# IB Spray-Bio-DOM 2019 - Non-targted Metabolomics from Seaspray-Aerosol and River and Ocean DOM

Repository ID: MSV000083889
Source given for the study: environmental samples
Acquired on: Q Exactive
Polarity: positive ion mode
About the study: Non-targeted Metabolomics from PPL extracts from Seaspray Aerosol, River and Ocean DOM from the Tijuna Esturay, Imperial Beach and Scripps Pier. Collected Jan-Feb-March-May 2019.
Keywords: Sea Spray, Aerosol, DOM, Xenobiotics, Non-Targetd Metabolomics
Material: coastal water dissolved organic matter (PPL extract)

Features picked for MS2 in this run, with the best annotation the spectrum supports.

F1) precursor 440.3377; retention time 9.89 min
387.2901 (32.01) C25H39O3+ (2 H2O + NH3 lost) | 369.2795 (100.00) C25H37O2+ (H9NO3 lost) | 337.2531 (15.41) C24H33O+ | 319.2426 (10.89) | 241.1954 (4.04) C18H25+ | 227.1791 (5.48) | 227.1437 (8.72) | 213.1640 (8.63) C16H21+ | 209.1331 (6.65) C16H17+ | 199.1483 (6.03) C15H19+ | 185.1327 (3.53) | 161.1327 (3.33) | 159.1171 (6.89) C12H15+ | 147.1170 (3.41) | 145.1014 (5.21) | 133.1013 (3.76) | 119.0857 (3.33) | 115.0755 (5.47) C6H11O2+ | 107.0857 (3.66) | 105.0701 (3.28) | 95.0856 (3.99) | 81.0701 (3.09)
C25H42O5, [M+NH4]+: Cholic Acid, Methyl Ester or an isomer (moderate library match). OC1CCC2(C)C(C1)CC(O)C1C2CC(O)C2(C)C(C(C)CCC(=O)OC)CCC12. Class: Steroids and steroid derivatives.

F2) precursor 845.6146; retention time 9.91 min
387.2903 (41.09) C25H39O3+ | 370.2843 (4.83) | 369.2793 (100.00) C25H37O2+ | 337.2537 (14.62) C24H33O+ | 319.2425 (9.25) C24H31+ | 227.1434 (4.81) C16H19O+ | 213.1638 (4.83) C16H21+ | 209.1337 (7.17) C16H17+ | 199.1486 (6.03) C15H19+ | 159.1174 (6.59) C12H15+ | 147.1172 (5.51) C11H15+ | 145.1010 (5.23) C11H13+ | 135.1176 (7.58) C10H15+ | 133.1016 (5.77) C10H13+ | 121.1014 (5.90) C9H13+ | 119.0857 (5.67) C9H11+ | 115.0758 (4.69) C6H11O2+ | 109.1015 (5.75) C8H13+ | 107.0858 (6.03) C8H11+ | 105.0699 (5.08) C8H9+ | 95.0856 (6.80) C7H11+ | 81.0702 (5.93) C6H9+
Ion formula C50H85O10+; adduct and structure open. Likely class: Steroids and steroid derivatives. Confidence 0.97.
Candidates for C25H42O5 [2M+H]+, with the chance of each: 30% Cholic Acid, Methyl Ester, COC(=O)CCC(C)C1CCC2C3C(O)CC4CC(O)CCC4(C)C3CC(O)C12C; 3% COC(=O)CCC(C)C1CC(O)C2C3C(O)CC4CC(O)CCC4(C)C3CCC12C; 67% not listed

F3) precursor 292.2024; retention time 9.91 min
292.2028 (23.07) precursor | 148.0871 (2.13) | 134.0714 (100.00) C7H8N3+ | 127.1119 (21.31) C8H15O+ | 101.0963 (20.24) C6H13O+ | 95.0857 (22.94) C7H11+ | 75.0444 (14.53) C3H7O2+
Best ion formula, uncertain: C16H26N3O2+. Likely class: Benzotriazoles. Confidence 0.85.

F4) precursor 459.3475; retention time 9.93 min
441.3402 (35.82) | 423.3284 (37.43) | 247.1696 (37.35) C16H23O2+ | 233.1540 (100.00) C15H21O2+ | 203.1797 (33.23) C15H23+ | 201.1640 (49.34) C15H21+ | 189.1639 (45.31) C14H21+ | 187.1483 (93.26) C14H19+ | 177.1640 (79.64) C13H21+ | 175.1484 (43.85) C13H19+ | 173.1327 (54.88) C13H17+ | 161.1327 (41.85) C12H17+ | 159.1170 (33.59) C12H15+ | 147.1170 (36.96) C11H15+ | 145.1013 (45.90) C11H13+ | 133.1013 (32.62) C10H13+ | 121.1013 (54.25) C9H13+ | 119.0857 (49.80) C9H11+ | 109.1013 (42.82) C8H13+ | 107.0856 (42.14) C8H11+ | 95.0856 (60.89) C7H11+ | 81.0701 (29.20) C6H9+
C29H47O4+; most likely C29H46O4 as [M+H]+. No structure assigned. Likely class: Prenol lipids. Confidence 0.97.

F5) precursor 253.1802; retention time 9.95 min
253.1807 (47.36) precursor | 235.1696 (34.57) C15H23O2+ (H2O lost) | 221.1539 (79.20) C14H21O2+ (CH4O lost) | 203.1434 (45.07) C14H19O+ (CH6O2 lost) | 197.1174 (100.00) C11H17O3+ (C4H8 lost) | 193.1590 (41.28) C13H21O+ (C2H4O2 lost) | 179.1432 (28.66) C12H19O+ (C3H6O2 lost) | 179.1069 (33.01) C11H15O2+ (C4H10O lost) | 175.1484 (75.15) C13H19+ (C2H6O3 lost) | 161.1327 (59.47) C12H17+ (C3H8O3 lost) | 147.1170 (25.83) C11H15+ | 141.0547 (47.17) | 137.0962 (23.61) C9H13O+ | 133.1013 (43.04) C10H13+ | 121.1013 (29.86) C9H13+ | 119.0857 (47.05) C9H11+ | 109.1013 (40.53) C8H13+ | 107.0856 (29.83) C8H11+ | 105.0701 (30.27) C8H9+ | 95.0856 (51.17) C7H11+ | 93.0700 (27.03) C7H9+ | 81.0701 (38.38) C6H9+
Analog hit: Methyl jasmonate | CCC=CCC1C(=O)CCC1CC(=O)OC | [M+H]+ | delta +28.0313 | +C2H4. (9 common, 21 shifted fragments) So [M+H]+ of C15H24O3. Treat the relationship as a lead only.

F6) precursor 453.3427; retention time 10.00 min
177.1125 (9.76) C8H17O4+ | 159.1169 (2.93) | 147.1169 (2.71) | 145.1014 (2.77) | 135.1169 (2.92) | 133.0861 (42.85) C6H13O3+ | 130.0865 (2.51) | 127.1482 (2.37) | 121.1013 (3.44) | 119.0857 (3.37) | 117.0912 (4.10) C6H13O2+ | 109.1014 (4.23) C8H13+ | 107.0856 (4.41) C8H11+ | 107.0705 (2.65) | 105.0700 (2.75) | 95.0856 (4.73) C7H11+ | 93.0701 (3.42) | 89.0599 (100.00) C4H9O2+ | 87.0442 (4.11) C4H7O2+ | 85.1014 (20.68) C6H13+ | 83.0858 (2.40) | 81.0702 (4.09) C6H9+
Best ion formula, uncertain: C23H49O8+. Confidence 0.65.
Candidates for C23H48O8 [M+H]+, with the chance of each: 37% CCCCCCCCCOCCOCCOCCOCCOCCOCCOCCO; 63% not listed

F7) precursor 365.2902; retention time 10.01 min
239.1492 (10.28) C10H23O6+ | 215.2005 (2.57) | 195.1229 (2.37) | 177.1126 (6.73) C8H17O4+ | 151.0969 (3.38) | 147.1171 (2.39) | 147.0806 (2.45) | 145.1015 (2.59) | 135.1171 (2.41) | 133.0861 (44.56) C6H13O3+ | 121.1014 (3.48) | 119.0857 (2.67) | 109.1014 (3.07) | 107.0855 (3.74) | 107.0705 (2.76) | 105.0700 (2.31) | 95.0856 (4.28) C7H11+ | 93.0701 (2.82) | 89.0599 (100.00) C4H9O2+ | 85.1014 (20.81) C6H13+ | 83.0858 (2.38) | 81.0702 (3.80)
C19H41O6+; most likely C19H40O6 as [M+H]+. No structure assigned. Likely class: Organooxygen compounds. Confidence 0.98.
Candidates for C19H40O6 [M+H]+, with the chance of each: 44% 3,6,9,12,15-Pentaoxatetracosan-1-ol, CCCCCCCCCOCCOCCOCCOCCOCCO; 6% CCCCCC(C)CCOCCOCCOCCOCCOCCO; 4% CCCCCCC(C)COCCOCCOCCOCCOCCO; 4% CC(C)CCCCCCOCCOCCOCCOCCOCCO; 3% CCC(C)CCCCCOCCOCCOCCOCCOCCO; 39% not listed

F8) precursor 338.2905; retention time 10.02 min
321.2642 (38.13) C17H37O5+ (NH3 lost) | 282.1339 (2.30) | 250.1076 (3.83) | 215.2009 (4.62) | 195.1230 (42.50) C8H19O5+ | 177.1125 (11.14) | 151.0967 (5.87) C6H15O4+ | 133.0861 (44.14) | 130.0864 (2.10) | 107.0704 (7.53) C4H11O3+ | 89.0599 (100.00) | 85.1014 (18.95) C6H13+
C17H40NO5+; most likely C17H36O5 as [M+NH4]+. No structure assigned. Likely class: Organooxygen compounds. Confidence 1.00.
Candidates for C17H36O5 [M+NH4]+, with the chance of each: 34% 2-[2-[2-(2-nonoxyethoxy)ethoxy]ethoxy]ethanol, CCCCCCCCCOCCOCCOCCOCCO; 6% 2-[2-[2-[2-(7-methyloctoxy)ethoxy]ethoxy]ethoxy]ethanol, CC(C)CCCCCCOCCOCCOCCOCCO; 60% not listed

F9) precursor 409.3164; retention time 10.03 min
187.1483 (6.68) C14H19+ | 177.1125 (9.16) C8H17O4+ | 173.1328 (7.16) C13H17+ | 161.1329 (7.98) C12H17+ | 159.1171 (8.20) C12H15+ | 149.1326 (6.35) C11H17+ | 147.1172 (9.97) C11H15+ | 145.1015 (9.58) C11H13+ | 135.1170 (10.54) C10H15+ | 133.1011 (11.42) C10H13+ | 133.0862 (41.04) C6H13O3+ | 123.1170 (8.40) C9H15+ | 121.1014 (12.84) C9H13+ | 119.0859 (12.15) C9H11+ | 109.1014 (15.20) C8H13+ | 107.0857 (15.04) C8H11+ | 105.0701 (8.80) C8H9+ | 95.0857 (18.15) C7H11+ | 93.0700 (11.02) C7H9+ | 89.0599 (100.00) C4H9O2+ | 85.1014 (18.86) C6H13+ | 81.0702 (15.33) C6H9+
C21H45O7+; most likely C21H44O7 as [M+H]+. No structure assigned. Likely class: Organooxygen compounds. Confidence 0.97.
Candidates for C21H44O7 [M+H]+, with the chance of each: 37% CCCCCCCCCOCCOCCOCCOCCOCCOCCO; 63% not listed

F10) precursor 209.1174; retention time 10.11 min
209.1173 (72.02) precursor | 191.1432 (27.32) | 191.1068 (24.83) C12H15O2+ (H2O lost) | 181.1224 (18.16) | 177.1277 (38.06) | 163.1484 (23.45) | 163.1118 (18.52) C11H15O+ (CH2O2 lost) | 153.0549 (21.46) C8H9O3+ (C4H8 lost) | 149.1327 (70.70) | 149.0963 (23.38) C10H13O+ (C2H4O2 lost) | 135.1169 (100.00) C10H15+ (C2H2O3 lost) | 135.0807 (26.17) C9H11O+ (C3H6O2 lost) | 133.1013 (22.20) C10H13+ (C2H4O3 lost) | 125.0599 (16.91) C7H9O2+ (C5H8O lost) | 121.1013 (35.96) C9H13+ (C3H4O3 lost) | 111.0443 (19.82) C6H7O2+ (C6H10O lost) | 109.1014 (22.33) C8H13+ | 107.0856 (60.30) C8H11+ | 95.0856 (38.04) C7H11+ | 93.0700 (52.59) C7H9+ | 81.0701 (49.76) C6H9+ | 79.0545 (18.24) C6H7+
Level 3: related to the [M+H-H2O]+ ion of 5-(6-Methyl-6-hydroxyheptyl)furan-2(5H)-one, CC(C)(O)CCCCCC1C=CC(=O)O1, with +O -H2 (+13.9793 Da). 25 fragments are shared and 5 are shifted. Ion formula C12H17O3+. The formula is firmer than the structure.

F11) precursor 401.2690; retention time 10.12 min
333.2213 (8.42) C24H29O+ (CH8O3 lost) | 249.1852 (9.46) C16H25O2+ | 223.1695 (7.36) C14H23O2+ | 217.1590 (5.57) C15H21O+ | 191.1431 (9.25) C13H19O+ | 187.1119 (11.80) C13H15O+ | 173.1320 (6.40) C13H17+ | 173.0963 (62.79) C12H13O+ | 171.0806 (5.49) C12H11O+ | 161.0963 (10.62) C11H13O+ | 159.0806 (9.31) C11H11O+ | 149.1326 (8.80) C11H17+ | 147.0806 (100.00) C10H11O+ | 135.1169 (5.99) C10H15+ | 135.0805 (6.31) C9H11O+ | 121.0649 (35.60) C8H9O+ | 119.0857 (5.88) C9H11+ | 115.0755 (5.55) C6H11O2+ | 107.0856 (8.02) C8H11+ | 95.0856 (17.19) C7H11+ | 93.0700 (5.94) C7H9+ | 81.0701 (8.69) C6H9+
Ion formula C25H37O4+; adduct and structure open. Likely class: Steroids and steroid derivatives. Confidence 1.00.

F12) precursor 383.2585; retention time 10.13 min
383.2578 (9.92) precursor | 351.2327 (6.14) C24H31O2+ (CH4O lost) | 333.2209 (7.16) C24H29O+ (CH6O2 lost) | 223.1694 (9.02) C14H23O2+ | 191.1432 (9.08) C13H19O+ | 187.1120 (10.97) C13H15O+ | 173.1322 (7.54) C13H17+ | 173.0963 (53.27) C12H13O+ | 161.0963 (10.77) C11H13O+ | 159.0806 (8.83) C11H11O+ | 149.1326 (9.39) C11H17+ | 147.0806 (100.00) C10H11O+ | 135.1170 (6.38) C10H15+ | 133.1014 (5.71) C10H13+ | 121.1013 (5.72) C9H13+ | 121.0649 (18.96) C8H9O+ | 119.0857 (6.85) C9H11+ | 109.1013 (5.83) C8H13+ | 107.0856 (7.84) C8H11+ | 95.0856 (17.65) C7H11+ | 93.0700 (6.46) C7H9+ | 81.0701 (9.88) C6H9+
Ion formula C25H35O3+; adduct and structure open. Likely class: Steroids and steroid derivatives. Confidence 1.00.

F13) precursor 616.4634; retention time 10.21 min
616.4623 (2.93) precursor | 429.2701 (3.76) | 371.2283 (16.77) C16H35O9+ | 283.1750 (3.87) | 229.2162 (6.02) C14H29O2+ | 221.1385 (4.35) C10H21O5+ | 177.1125 (26.90) C8H17O4+ | 171.1745 (8.60) C11H23O+ | 145.0862 (4.97) C7H13O3+ | 133.0861 (76.42) C6H13O3+ | 131.0705 (6.37) C6H11O3+ | 117.0911 (13.10) C6H13O2+ | 113.1326 (12.73) C8H17+ | 111.1170 (5.05) C8H15+ | 107.0703 (2.97) | 101.0963 (4.30) C6H13O+ | 97.1015 (8.12) C7H13+ | 89.0599 (100.00) C4H9O2+ | 87.0442 (13.55) C4H7O2+ | 85.1015 (5.89) C6H13+ | 83.0858 (5.36) C6H11+ | 81.0701 (3.49)
C30H66NO11+; most likely C30H62O11 as [M+NH4]+. No structure assigned. Likely class: Organooxygen compounds. Confidence 0.94.
Candidates for C30H62O11 [M+NH4]+, with the chance of each: 9% CCCCCCCCCCC(O)COCCOCCOCCOCCOCCOCCOCCOCCOCCO; 9% CCCCCCCCOCC(C)OCC(C)OCCOCCOCCOCCOCCOCCOCCOCCO (in silico); 82% not listed

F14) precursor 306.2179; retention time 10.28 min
306.2180 (22.44) precursor | 148.0869 (2.35) | 141.1275 (19.10) C9H17O+ | 134.0714 (100.00) C7H8N3+ | 115.1119 (16.28) C7H15O+ | 109.1013 (19.69) C8H13+ | 83.0857 (20.80) C6H11+ | 75.0444 (14.40) C3H7O2+
C17H28N3O2+; most likely C17H27N3O2 as [M+H]+. No structure assigned. Confidence 0.87.

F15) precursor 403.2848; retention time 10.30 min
403.2849 (88.72) precursor | 385.2740 (87.01) C25H37O3+ (H2O lost) | 367.2637 (15.00) C25H35O2+ (2 H2O lost) | 353.2478 (55.71) | 335.2372 (53.81) | 317.2267 (12.27) | 229.1590 (13.48) C16H21O+ | 225.1638 (10.79) C17H21+ | 211.1482 (15.19) C16H19+ | 177.1275 (23.19) C12H17O+ | 159.1169 (15.00) C12H15+ | 147.1169 (11.92) C11H15+ | 133.1012 (12.77) C10H13+ | 123.0804 (25.42) C8H11O+ | 121.0649 (15.97) C8H9O+ | 119.0856 (11.85) C9H11+ | 115.0754 (11.38) | 109.0649 (100.00) C7H9O+ | 107.0856 (11.24) C8H11+ | 97.0649 (86.82) C6H9O+ | 95.0856 (14.56) C7H11+ | 81.0701 (14.31) C6H9+
Level 3: related to the [M+H]+ ion of Algestone, CC(=O)C1(O)C(O)CC2C3CC=C4CC(=O)CCC4(C)C3CCC21C, with +C4H8 (+56.0626 Da). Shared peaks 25, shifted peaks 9. Ion C25H39O4+, neutral C25H38O4. Treat the relationship as a lead only.

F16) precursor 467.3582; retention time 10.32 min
327.2016 (2.15) | 313.2742 (2.76) | 177.1125 (9.54) C8H17O4+ | 141.1640 (2.09) | 133.0861 (45.46) C6H13O3+ | 130.0864 (2.33) | 121.1014 (2.05) | 119.0857 (2.10) | 117.0911 (3.32) | 109.1013 (2.80) | 107.0857 (2.06) | 107.0704 (2.47) | 99.1170 (2.18) | 95.0857 (3.25) | 89.0599 (100.00) C4H9O2+ | 87.0443 (3.94) | 85.1014 (24.50) C6H13+ | 83.0858 (3.77) | 81.0702 (2.67)
Ion formula C24H51O8+; adduct and structure open. Likely class: Organooxygen compounds. Confidence 1.00.

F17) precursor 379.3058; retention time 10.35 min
343.2640 (4.37) | 239.1493 (10.63) C10H23O6+ | 195.1231 (2.53) | 177.1126 (6.69) C8H17O4+ | 151.0968 (3.88) | 147.1169 (2.43) | 135.1170 (2.09) | 133.0861 (43.68) C6H13O3+ | 121.1014 (2.36) | 109.1014 (2.88) | 107.0856 (2.55) | 107.0706 (2.65) | 95.0857 (3.30) | 89.0599 (100.00) C4H9O2+ | 85.1014 (23.10) C6H13+ | 83.0858 (3.91) | 81.0701 (2.74)
Ion formula C20H43O6+; adduct and structure open. Likely class: Organooxygen compounds. Confidence 1.00.

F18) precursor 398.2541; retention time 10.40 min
349.2017 (20.43) C20H29O5+ (CH7NO lost) | 291.1595 (2.14) | 237.0760 (2.23) | 211.0967 (18.02) C11H15O4+ | 171.1381 (100.00) C10H19O2+ | 151.0756 (7.54) C9H11O2+ | 139.1119 (73.49) C9H15O+ | 121.1013 (12.41) C9H13+ | 121.0650 (2.98) | 117.0547 (37.72) C5H9O3+ | 115.0755 (2.86) | 111.1169 (26.73) C8H15+ | 97.1013 (24.10) C7H13+ | 97.0649 (19.31) C6H9O+ | 95.0856 (4.15) C7H11+ | 93.0700 (3.64) | 83.0494 (2.99) | 81.0701 (4.05) C6H9+
C21H36NO6+; most likely C21H32O6 as [M+NH4]+. No structure assigned. Confidence 0.97.

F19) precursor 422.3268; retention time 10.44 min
405.3006 (40.94) C25H41O4+ (NH3 lost) | 373.2743 (60.01) C24H37O3+ (CH7NO lost) | 369.2794 (26.78) C25H37O2+ (2 H2O + NH3 lost) | 355.2637 (74.56) C24H35O2+ (CH9NO2 lost) | 337.2530 (31.91) C24H33O+ (CH11NO3 lost) | 322.1475 (11.12) | 319.2423 (10.28) C24H31+ | 309.2580 (100.00) C23H33+ | 245.1539 (6.73) | 227.1794 (6.80) C17H23+ | 215.1797 (14.66) C16H23+ | 213.1640 (9.92) C16H21+ | 201.1640 (7.54) C15H21+ | 199.1483 (9.96) C15H19+ | 159.1171 (7.31) C12H15+ | 149.1327 (14.31) C11H17+ | 147.1170 (8.14) C11H15+ | 146.9819 (17.92) | 145.1013 (34.62) C11H13+ | 109.1013 (7.71) C8H13+ | 107.0856 (8.11) C8H11+ | 95.0856 (8.50) C7H11+
Ion formula C25H44NO4+; adduct and structure open. Likely class: Steroids and steroid derivatives. Confidence 1.00.

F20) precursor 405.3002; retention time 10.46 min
373.2746 (25.39) C24H37O3+ (CH4O lost) | 369.2796 (22.61) C25H37O2+ (2 H2O lost) | 355.2639 (59.67) C24H35O2+ (CH6O2 lost) | 337.2531 (26.93) C24H33O+ (CH8O3 lost) | 319.2426 (10.56) C24H31+ (CH10O4 lost) | 309.2582 (100.00) C23H33+ (C2H8O4 lost) | 215.1798 (15.16) C16H23+ | 213.1641 (12.85) C16H21+ | 201.1641 (10.44) C15H21+ | 199.1485 (12.83) C15H19+ | 159.1172 (10.07) C12H15+ | 149.1328 (15.88) C11H17+ | 149.0236 (19.57) | 147.1171 (10.97) C11H15+ | 145.1014 (42.29) C11H13+ | 133.1013 (8.35) C10H13+ | 121.1014 (8.28) C9H13+ | 119.0857 (8.64) C9H11+ | 109.1014 (12.73) C8H13+ | 107.0857 (10.66) C8H11+ | 95.0857 (9.49) C7H11+ | 81.0702 (9.00) C6H9+
C25H40O4, seen as [M+H]+. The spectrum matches methyl (3alpha)-3-hydroxy-12-oxocholan-24-oate, C1CC2C(CC(=O)C3(C)C(C(C)CCC(=O)OC)CCC23)C2(C)CCC(O)CC12 (MSI level 2). Belongs to Steroids and steroid derivatives. Co-elutes with F19, which gives this ion as a fragment: possibly formed in the source.

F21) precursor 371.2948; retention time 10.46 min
371.2964 (100.00) precursor | 275.2011 (15.45) C18H27O2+ (C7H12 lost) | 261.1853 (20.01) C17H25O2+ | 235.1696 (16.82) C15H23O2+ | 215.1798 (25.02) C16H23+ | 211.1485 (18.93) C16H19+ | 201.1639 (15.23) C15H21+ | 175.1484 (15.22) C13H19+ | 163.1483 (13.53) C12H19+ | 161.1327 (26.83) C12H17+ | 149.1327 (22.85) C11H17+ | 147.1170 (25.44) C11H15+ | 135.1170 (32.08) C10H15+ | 133.1013 (22.84) C10H13+ | 121.1013 (24.08) C9H13+ | 119.0857 (19.10) C9H11+ | 115.0755 (13.50) C6H11O2+ | 109.1013 (28.61) C8H13+ | 107.0857 (21.55) C8H11+ | 95.0856 (29.83) C7H11+ | 93.0700 (14.28) C7H9+ | 81.0701 (27.34) C6H9+
Ion formula C25H39O2+; adduct and structure open. Likely class: Steroids and steroid derivatives. Confidence 1.00.

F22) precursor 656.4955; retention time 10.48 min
576.4199 (3.81) | 233.1746 (4.05) C12H25O4+ | 215.1645 (8.86) C12H23O3+ | 175.1334 (9.42) C9H19O3+ | 159.1381 (2.91) | 157.1227 (100.00) C9H17O2+ | 146.0893 (2.50) | 145.0863 (10.27) C7H13O3+ | 125.0961 (2.93) | 119.0858 (2.73) | 117.0912 (16.38) C6H13O2+ | 115.0756 (36.67) C6H11O2+ | 109.1014 (2.18) | 109.0651 (2.51) | 107.0858 (3.20) | 101.0963 (13.17) C6H13O+ | 99.0806 (38.75) C6H11O+ | 97.0650 (7.82) C6H9O+ | 95.0858 (2.89) | 87.0443 (4.24) C4H7O2+ | 81.0702 (14.48) C6H9+ | 79.0546 (2.60)
C33H70NO11+; most likely C33H66O11 as [M+NH4]+. No structure assigned. Confidence 0.93.
Candidates for C33H66O11 [M+NH4]+, with the chance of each: 7% C=CCOCC(C)OCC(C)OCC(C)OCC(C)OCC(C)OCC(C)OCC(C)OCC(C)OCC(C)OCC(C)O (in silico); 4% C=CCOC(C)COC(C)COC(C)COC(C)COC(C)COC(C)COC(C)COC(C)COC(C)COC(C)CO (in silico); 89% not listed

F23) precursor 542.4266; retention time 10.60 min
525.4007 (7.09) C27H57O9+ (NH3 lost) | 371.2279 (7.82) C16H35O9+ | 327.2015 (2.30) C14H31O8+ | 287.2586 (3.41) | 283.1749 (2.56) C12H27O7+ | 243.2322 (4.17) C15H31O2+ | 221.1380 (2.79) C10H21O5+ | 177.1124 (18.71) C8H17O4+ | 155.1796 (4.10) C11H23+ | 133.0861 (58.94) C6H13O3+ | 131.0706 (2.31) C6H11O3+ | 130.0864 (2.81) | 117.0911 (4.67) C6H13O2+ | 107.0704 (2.60) C4H11O3+ | 99.1170 (3.59) C7H15+ | 97.1014 (3.20) C7H13+ | 89.0599 (100.00) C4H9O2+ | 87.0443 (5.48) C4H7O2+ | 85.1014 (20.91) C6H13+ | 83.0858 (2.16) C6H11+ | 81.0701 (2.43)
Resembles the [M+NH4]+ spectrum of Polidocanol (CCCCCCCCCCCCOCCOCCOCCOCCOCCOCCOCCOCCOCCO, m/z 600.4681); the precursor differs by -C3H6O. 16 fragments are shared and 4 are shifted. That gives C27H56O9 ([M+NH4]+). The link is tentative.

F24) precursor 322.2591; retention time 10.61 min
305.2691 (9.41) | 234.1572 (3.94) | 229.2166 (4.54) C14H29O2+ (C2H7NO3 lost) | 193.1435 (4.58) C9H21O4+ | 179.0916 (22.42) C7H15O5+ | 171.1746 (5.89) C11H23O+ | 165.1125 (3.62) | 151.0967 (80.47) C6H15O4+ | 135.0653 (4.66) C5H11O4+ | 133.0861 (12.71) C6H13O3+ | 119.0704 (4.38) C5H11O3+ | 117.0911 (21.68) C6H13O2+ | 117.0548 (100.00) C5H9O3+ | 113.1326 (8.73) C8H17+ | 107.0704 (15.05) C4H11O3+ | 103.0755 (4.94) C5H11O2+ | 103.0391 (5.11) C4H7O3+ | 97.1013 (7.73) C7H13+ | 89.0599 (78.17) C4H9O2+ | 87.0442 (5.85) C4H7O2+ | 85.1014 (22.89) C6H13+ | 83.0858 (5.37) C6H11+
C16H36NO5+; most likely C16H32O5 as [M+NH4]+. No structure assigned. Confidence 0.98.

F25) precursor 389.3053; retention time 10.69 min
371.2947 (100.00) C25H39O2+ (H2O lost) | 339.2685 (21.12) C24H35O+ (CH6O2 lost) | 321.2578 (18.84) C24H33+ (CH8O3 lost) | 243.2110 (12.68) C18H27+ | 235.1693 (12.54) C15H23O2+ | 229.1950 (13.89) C17H25+ | 215.1796 (23.22) C16H23+ | 201.1637 (13.73) C15H21+ | 189.1638 (12.32) C14H21+ | 175.1482 (17.38) C13H19+ | 161.1325 (21.18) C12H17+ | 149.1325 (20.00) C11H17+ | 147.1169 (20.63) C11H15+ | 135.1168 (29.22) C10H15+ | 133.1012 (16.81) C10H13+ | 121.1012 (20.08) C9H13+ | 119.0856 (13.31) C9H11+ | 109.1012 (17.63) C8H13+ | 107.0855 (19.93) C8H11+ | 95.0855 (22.89) C7H11+ | 93.0699 (11.66) C7H9+ | 81.0700 (22.57) C6H9+
Ion formula C25H41O3+; adduct and structure open. Likely class: Steroids and steroid derivatives. Confidence 1.00.
Candidates for C25H42O4 [M+H-H2O]+, with the chance of each: 23% Methyl Deoxycholate, COC(=O)CCC(C)C1CCC2C3CCC4CC(O)CCC4(C)C3CC(O)C12C; 3% COC1CCC2(C)C(CCC3C2CC(O)C2(C)C(C(C)CCC(=O)O)CCC32)C1; 74% not listed
